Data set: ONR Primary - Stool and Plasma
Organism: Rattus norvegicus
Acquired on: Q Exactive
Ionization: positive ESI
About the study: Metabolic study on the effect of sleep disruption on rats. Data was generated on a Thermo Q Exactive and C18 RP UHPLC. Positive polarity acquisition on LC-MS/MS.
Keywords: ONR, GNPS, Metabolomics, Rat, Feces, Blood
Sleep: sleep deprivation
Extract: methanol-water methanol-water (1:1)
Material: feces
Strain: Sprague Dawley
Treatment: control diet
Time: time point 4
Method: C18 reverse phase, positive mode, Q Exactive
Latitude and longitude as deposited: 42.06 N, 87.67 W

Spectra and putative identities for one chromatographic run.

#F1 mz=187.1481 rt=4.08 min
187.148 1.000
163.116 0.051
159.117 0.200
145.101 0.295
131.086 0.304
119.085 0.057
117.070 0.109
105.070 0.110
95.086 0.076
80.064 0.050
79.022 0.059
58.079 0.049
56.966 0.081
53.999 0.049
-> Ion formula C14H19+; adduct and structure open.
Fragment ions: m/z 95.086 C7H11+; m/z 105.070 C8H9+; m/z 117.070 C9H9+; m/z 119.085 C9H11+; m/z 131.086 C10H11+; m/z 145.101 C11H13+; m/z 159.117 C12H15+; m/z 187.148 precursor

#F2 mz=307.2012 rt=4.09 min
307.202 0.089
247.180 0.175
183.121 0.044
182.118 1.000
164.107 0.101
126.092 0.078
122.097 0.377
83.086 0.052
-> Best ion formula, uncertain: C17H27N2O3+.
Fragment ions: m/z 83.086 C6H11+; m/z 122.097 C8H12N+; m/z 126.092 C7H12NO+; m/z 164.107 C10H14NO+; m/z 182.118 C10H16NO2+; m/z 247.180 C15H23N2O+; m/z 307.202 precursor

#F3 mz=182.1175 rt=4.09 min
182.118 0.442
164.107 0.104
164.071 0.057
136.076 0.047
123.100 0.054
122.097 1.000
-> Ion formula C10H16NO2+; adduct and structure open.
Fragment ions: m/z 122.097 C8H12N+; m/z 136.076 C8H10NO+; m/z 164.107 C10H14NO+; m/z 182.118 precursor

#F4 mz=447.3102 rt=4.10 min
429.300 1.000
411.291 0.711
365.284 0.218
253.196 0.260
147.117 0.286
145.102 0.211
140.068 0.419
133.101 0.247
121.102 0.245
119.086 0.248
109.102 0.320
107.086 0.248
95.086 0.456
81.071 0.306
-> Ion formula C27H43O5+; adduct and structure open.
Fragment ions: m/z 81.071 C6H9+; m/z 95.086 C7H11+; m/z 107.086 C8H11+; m/z 109.102 C8H13+; m/z 119.086 C9H11+; m/z 121.102 C9H13+; m/z 133.101 C10H13+; m/z 145.102 C11H13+; m/z 147.117 C11H15+; m/z 253.196 C19H25+; m/z 365.284 C26H37O+; m/z 411.291 C27H39O3+; m/z 429.300 C27H41O4+

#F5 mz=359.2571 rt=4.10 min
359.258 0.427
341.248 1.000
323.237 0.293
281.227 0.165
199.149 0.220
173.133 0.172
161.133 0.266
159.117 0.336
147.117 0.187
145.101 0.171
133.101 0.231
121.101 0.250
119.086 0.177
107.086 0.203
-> Ion formula C23H35O3+; adduct and structure open.
Fragment ions: m/z 107.086 C8H11+; m/z 119.086 C9H11+; m/z 121.101 C9H13+; m/z 133.101 C10H13+; m/z 145.101 C11H13+; m/z 147.117 C11H15+; m/z 159.117 C12H15+; m/z 161.133 C12H17+; m/z 173.133 C13H17+; m/z 199.149 C15H19+; m/z 281.227 C21H29+; m/z 323.237 C23H31O+; m/z 341.248 C23H33O2+; m/z 359.258 precursor

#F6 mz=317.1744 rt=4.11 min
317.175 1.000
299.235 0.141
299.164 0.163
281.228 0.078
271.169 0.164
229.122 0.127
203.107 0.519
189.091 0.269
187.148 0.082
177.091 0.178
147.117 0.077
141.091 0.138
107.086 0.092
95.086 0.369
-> Ion formula C19H25O4+; adduct and structure open.
Fragment ions: m/z 95.086 C7H11+; m/z 107.086 C8H11+; m/z 141.091 C8H13O2+; m/z 147.117 C11H15+; m/z 177.091 C11H13O2+; m/z 187.148 C14H19+; m/z 189.091 C12H13O2+; m/z 203.107 C13H15O2+; m/z 229.122 C15H17O2+; m/z 271.169 C18H23O2+; m/z 299.164 C19H23O3+; m/z 317.175 precursor

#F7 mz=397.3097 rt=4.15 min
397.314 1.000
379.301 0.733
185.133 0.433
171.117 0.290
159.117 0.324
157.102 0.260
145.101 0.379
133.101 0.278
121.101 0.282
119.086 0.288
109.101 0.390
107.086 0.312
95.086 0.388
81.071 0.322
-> Not annotated.

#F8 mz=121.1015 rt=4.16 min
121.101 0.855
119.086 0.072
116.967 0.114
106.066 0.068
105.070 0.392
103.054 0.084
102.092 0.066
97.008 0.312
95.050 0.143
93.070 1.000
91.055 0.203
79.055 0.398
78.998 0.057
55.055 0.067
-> Ion formula C9H13+; adduct and structure open.
Fragment ions: m/z 55.055 C4H7+; m/z 79.055 C6H7+; m/z 91.055 C7H7+; m/z 93.070 C7H9+; m/z 105.070 C8H9+; m/z 121.101 precursor

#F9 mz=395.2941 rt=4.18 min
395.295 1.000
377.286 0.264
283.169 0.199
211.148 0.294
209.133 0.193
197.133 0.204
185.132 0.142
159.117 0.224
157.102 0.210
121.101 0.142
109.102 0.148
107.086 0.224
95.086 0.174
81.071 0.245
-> Ion formula C27H39O2+; adduct and structure open.
Fragment ions: m/z 81.071 C6H9+; m/z 95.086 C7H11+; m/z 107.086 C8H11+; m/z 109.102 C8H13+; m/z 121.101 C9H13+; m/z 157.102 C12H13+; m/z 159.117 C12H15+; m/z 185.132 C14H17+; m/z 197.133 C15H17+; m/z 209.133 C16H17+; m/z 211.148 C16H19+; m/z 283.169 C19H23O2+; m/z 395.295 precursor
Possible structures for C27H40O3 [M+H-H2O]+ (probability): Calcipotriol, C=C1C(=CC=C2CCCC3(C)C2CCC3C(C)C=CC(O)C2CC2)CC(O)CC1O 0.12; something else 0.88

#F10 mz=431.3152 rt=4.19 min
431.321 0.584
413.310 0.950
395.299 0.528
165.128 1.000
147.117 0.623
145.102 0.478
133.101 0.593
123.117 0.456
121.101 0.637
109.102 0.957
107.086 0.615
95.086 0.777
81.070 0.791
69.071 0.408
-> Ion formula C27H43O4+; adduct and structure open.
Fragment ions: m/z 69.071 C5H9+; m/z 81.070 C6H9+; m/z 95.086 C7H11+; m/z 107.086 C8H11+; m/z 109.102 C8H13+; m/z 121.101 C9H13+; m/z 123.117 C9H15+; m/z 133.101 C10H13+; m/z 145.102 C11H13+; m/z 147.117 C11H15+; m/z 165.128 C11H17O+; m/z 431.321 precursor

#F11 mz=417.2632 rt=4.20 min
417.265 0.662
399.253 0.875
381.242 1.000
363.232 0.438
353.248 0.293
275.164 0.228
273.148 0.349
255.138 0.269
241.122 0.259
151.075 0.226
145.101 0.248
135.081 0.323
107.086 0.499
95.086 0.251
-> Ion formula C25H37O5+; adduct and structure open.
Fragment ions: m/z 95.086 C7H11+; m/z 107.086 C8H11+; m/z 135.081 C9H11O+; m/z 145.101 C11H13+; m/z 151.075 C9H11O2+; m/z 241.122 C16H17O2+; m/z 255.138 C17H19O2+; m/z 273.148 C17H21O3+; m/z 353.248 C24H33O2+; m/z 363.232 C25H31O2+; m/z 381.242 C25H33O3+; m/z 399.253 C25H35O4+; m/z 417.265 precursor

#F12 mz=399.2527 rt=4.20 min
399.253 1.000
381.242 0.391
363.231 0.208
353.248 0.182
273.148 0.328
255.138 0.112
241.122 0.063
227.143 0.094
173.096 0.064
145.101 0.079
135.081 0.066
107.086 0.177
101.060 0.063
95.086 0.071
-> Ion formula C25H35O4+; adduct and structure open.
Fragment ions: m/z 95.086 C7H11+; m/z 101.060 C5H9O2+; m/z 107.086 C8H11+; m/z 135.081 C9H11O+; m/z 145.101 C11H13+; m/z 173.096 C12H13O+; m/z 227.143 C16H19O+; m/z 241.122 C16H17O2+; m/z 255.138 C17H19O2+; m/z 273.148 C17H21O3+; m/z 353.248 C24H33O2+; m/z 363.231 C25H31O2+; m/z 381.242 C25H33O3+; m/z 399.253 precursor

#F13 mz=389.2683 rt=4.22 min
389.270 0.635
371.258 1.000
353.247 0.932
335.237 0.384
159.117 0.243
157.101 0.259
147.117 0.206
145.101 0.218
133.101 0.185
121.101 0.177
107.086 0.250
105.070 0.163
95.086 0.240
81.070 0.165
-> Ion formula C24H37O4+; adduct and structure open.
Fragment ions: m/z 81.070 C6H9+; m/z 95.086 C7H11+; m/z 105.070 C8H9+; m/z 107.086 C8H11+; m/z 121.101 C9H13+; m/z 133.101 C10H13+; m/z 145.101 C11H13+; m/z 147.117 C11H15+; m/z 157.101 C12H13+; m/z 159.117 C12H15+; m/z 335.237 C24H31O+; m/z 353.247 C24H33O2+; m/z 371.258 C24H35O3+; m/z 389.270 precursor

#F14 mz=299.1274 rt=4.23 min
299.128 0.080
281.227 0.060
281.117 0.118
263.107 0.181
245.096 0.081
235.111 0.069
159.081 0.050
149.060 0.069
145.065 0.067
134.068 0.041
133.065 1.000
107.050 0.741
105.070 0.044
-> C18H18O4, seen as [M+H]+. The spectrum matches Enterolactone, O=C1OCC(Cc2cccc(O)c2)C1Cc1cccc(O)c1 (MSI level 2).
Fragment ions: m/z 105.070 C8H9+; m/z 107.050 C7H7O+ (piece *Cc1cccc(O)c1); m/z 133.065 C9H9O+; m/z 145.065 C10H9O+; m/z 149.060 C9H9O2+; m/z 159.081 C11H11O+; m/z 235.111 C17H15O+; m/z 245.096 C18H13O+; m/z 263.107 C18H15O2+; m/z 281.117 C18H17O3+; m/z 299.128 precursor

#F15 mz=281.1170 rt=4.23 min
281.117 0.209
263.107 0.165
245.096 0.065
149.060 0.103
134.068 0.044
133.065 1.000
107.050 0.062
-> Ion formula C18H17O3+; adduct and structure open. Class: Furanoid lignans.
Fragment ions: m/z 107.050 C7H7O+; m/z 133.065 C9H9O+; m/z 149.060 C9H9O2+; m/z 245.096 C18H13O+; m/z 263.107 C18H15O2+; m/z 281.117 precursor
Possible structures for C18H18O4 [M+H-H2O]+ (probability): Enterolactone, O=C1OCC(Cc2cccc(O)c2)C1Cc1cccc(O)c1 0.30; something else 0.70

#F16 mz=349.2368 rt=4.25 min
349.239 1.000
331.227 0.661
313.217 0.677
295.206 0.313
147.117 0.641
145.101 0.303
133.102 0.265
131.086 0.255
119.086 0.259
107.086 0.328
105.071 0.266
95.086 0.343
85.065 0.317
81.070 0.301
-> C21H33O4+; most likely C21H32O4 as [M+H]+. No structure assigned.
Fragment ions: m/z 81.070 C6H9+; m/z 85.065 C5H9O+; m/z 95.086 C7H11+; m/z 105.071 C8H9+; m/z 107.086 C8H11+; m/z 119.086 C9H11+; m/z 131.086 C10H11+; m/z 133.102 C10H13+; m/z 145.101 C11H13+; m/z 147.117 C11H15+; m/z 295.206 C21H27O+; m/z 313.217 C21H29O2+; m/z 331.227 C21H31O3+; m/z 349.239 precursor
Possible structures for C21H32O4 [M+H]+ (probability): Alfadolone, CC12CC(=O)C3C(CCC4CC(O)CCC43C)C1CCC2C(=O)CO 0.27; CC(=O)C1(O)CCC2C3CCC4CC(O)CCC4(C)C3C(=O)CC21C 0.21; CC(=O)C1CCC2C3CCC4CC(O)C(O)CC4(C)C3C(=O)CC12C 0.12; CC(=O)C1CCC2C3CC(=O)C4CC(O)C(O)CC4(C)C3CCC12C 0.08; something else 0.32

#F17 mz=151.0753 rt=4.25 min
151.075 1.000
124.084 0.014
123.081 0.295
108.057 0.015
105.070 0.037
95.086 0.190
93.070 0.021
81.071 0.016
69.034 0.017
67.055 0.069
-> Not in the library, but it fragments like 4-Methylcatechol (Cc1ccc(O)c(O)c1) offset by +26.0157 = +C2H2. Ion C9H11O2+, neutral C9H10O2. Likely change: C2H2 more (two carbons and a double bond). Treat the relationship as a lead only. Possibly an in-source product of F11.
Fragment ions: m/z 67.055 C5H7+; m/z 69.034 C4H5O+; m/z 81.071 C6H9+; m/z 93.070 C7H9+; m/z 95.086 C7H11+; m/z 105.070 C8H9+; m/z 123.081 C8H11O+; m/z 151.075 precursor

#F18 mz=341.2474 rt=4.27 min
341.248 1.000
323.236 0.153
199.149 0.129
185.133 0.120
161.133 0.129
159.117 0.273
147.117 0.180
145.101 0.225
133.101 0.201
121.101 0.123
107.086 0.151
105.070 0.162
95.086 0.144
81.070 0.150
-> C23H33O2+; most likely C23H36O4 as [M+H-2H2O]+. No structure assigned. Class: Steroids and steroid derivatives.
Fragment ions: m/z 81.070 C6H9+; m/z 95.086 C7H11+; m/z 105.070 C8H9+; m/z 107.086 C8H11+; m/z 121.101 C9H13+; m/z 133.101 C10H13+; m/z 145.101 C11H13+; m/z 147.117 C11H15+; m/z 159.117 C12H15+; m/z 161.133 C12H17+; m/z 185.133 C14H17+; m/z 199.149 C15H19+; m/z 341.248 precursor
Possible structures for C23H36O4 [M+H-2H2O]+ (probability): CC(CC(=O)O)C1CCC2C3C=CC4CC(O)CCC4(C)C3CC(O)C12C 0.08; CC(CC(=O)O)C1C=CC2C3C(O)CC4CC(O)CCC4(C)C3CCC12C (in silico) 0.03; something else 0.89

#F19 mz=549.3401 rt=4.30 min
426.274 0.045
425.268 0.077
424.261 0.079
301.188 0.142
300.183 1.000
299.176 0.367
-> No annotation.

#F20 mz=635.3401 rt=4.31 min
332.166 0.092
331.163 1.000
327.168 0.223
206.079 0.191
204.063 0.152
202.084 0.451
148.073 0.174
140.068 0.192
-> Not annotated.
